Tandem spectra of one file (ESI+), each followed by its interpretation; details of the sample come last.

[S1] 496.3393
496.339 [100] (C24H51NO7P+ (precursor))
184.073 [91] (C5H15NO4P+)
104.108 [56] (C5H14NO+)
478.328 [18]
185.077 [6]
477.130 [5]
277.295 [4]
127.873 [4]
362.769 [4]
431.514 [4]
ID: Lipid: LPC 16:0 (C24H50NO7P, [M+H]+).

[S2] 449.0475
159.006 [100] (C7H4NaO3+)
313.031 [34] (C14H10NaO7+)
449.047 [22] (C21H14NaO10+ (precursor))
312.023 [11] (C14H9NaO7+•)
177.016 [11] (C7H6NaO4+)
176.008 [10] (C7H5NaO4+•)
295.021 [8] (C14H8NaO6+)
365.181 [3]
276.739 [2]
172.071 [2]
ID: C21H14NaO10+; most likely C21H14O10 as [M+Na]+. No structure assigned. (p = 0.96).

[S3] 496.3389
184.073 [100] (C5H15NO4P+)
104.108 [61] (C5H14NO+)
496.338 [56] (C24H51NO7P+ (precursor))
478.328 [8] (C24H49NO6P+ loss of H2O)
161.821 [7]
303.981 [7]
366.383 [6]
287.051 [6]
295.813 [6]
440.506 [6]
ID: Level 3: LPC 16:0 | C24H50NO7P | [M+H]+.

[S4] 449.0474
159.005 [100] (C7H4NaO3+)
313.031 [75] (C14H10NaO7+)
449.047 [73] (C21H14NaO10+ (precursor))
295.021 [31] (C14H8NaO6+)
312.023 [9]
176.008 [9]
419.157 [6]
410.183 [5]
436.836 [5]
270.135 [5]
ID: C21H14NaO10+; most likely C21H14O10 as [M+Na]+. No structure assigned. (p = 0.93).

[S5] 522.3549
184.073 [100] (C5H15NO4P+)
522.354 [85] (C26H53NO7P+ (precursor))
104.108 [43] (C5H14NO+)
391.709 [8]
274.840 [8]
319.654 [7]
494.081 [7]
133.008 [7]
290.852 [7]
319.872 [7]
ID: lysophosphatidylcholine; LPC 18:1; C26H52NO7P; [M+H]+.

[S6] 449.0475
159.006 [100] (C7H4NaO3+)
449.047 [76] (C21H14NaO10+ (precursor))
313.031 [59] (C14H10NaO7+)
176.008 [23] (C7H5NaO4+•)
295.021 [22] (C14H8NaO6+)
177.016 [15] (C7H6NaO4+)
312.023 [13] (C14H9NaO7+•)
137.024 [3]
100.869 [3]
416.865 [3]
ID: C21H14NaO10+; most likely C21H14O10 as [M+Na]+. No structure assigned. (p = 0.97).

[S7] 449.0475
159.005 [100] (C7H4NaO3+)
449.047 [74] (C21H14NaO10+ (precursor))
313.031 [72] (C14H10NaO7+)
295.021 [31] (C14H8NaO6+)
177.016 [15] (C7H6NaO4+)
312.023 [5]
176.008 [4]
342.150 [4]
301.737 [4]
146.177 [4]
ID: C21H14NaO10+; most likely C21H14O10 as [M+Na]+. No structure assigned. Class: Depsides and depsidones. (p = 0.95).

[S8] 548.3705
184.073 [100] (C5H15NO4P+)
104.108 [41] (C5H14NO+)
548.370 [31] (C28H55NO7P+ (precursor))
530.360 [9] (C28H53NO6P+ loss of H2O)
491.146 [9]
331.385 [7]
203.206 [7]
518.397 [7]
284.957 [7]
483.785 [7]
ID: lysophosphatidylcholine; LPC 20:2; C28H54NO7P; [M+H]+.

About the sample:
Organism or sample type: Bathymodiolus puteoserpentis
Sample metadata: method: AP-MALDI imaging, DHB matrix, positive mode
Study: MetaboLights MTBLS805 - GNPS Spatial metabolomics of in situ, host-microbe interactions (On-tissue MALDI imaging MS/MS assay)
Accession: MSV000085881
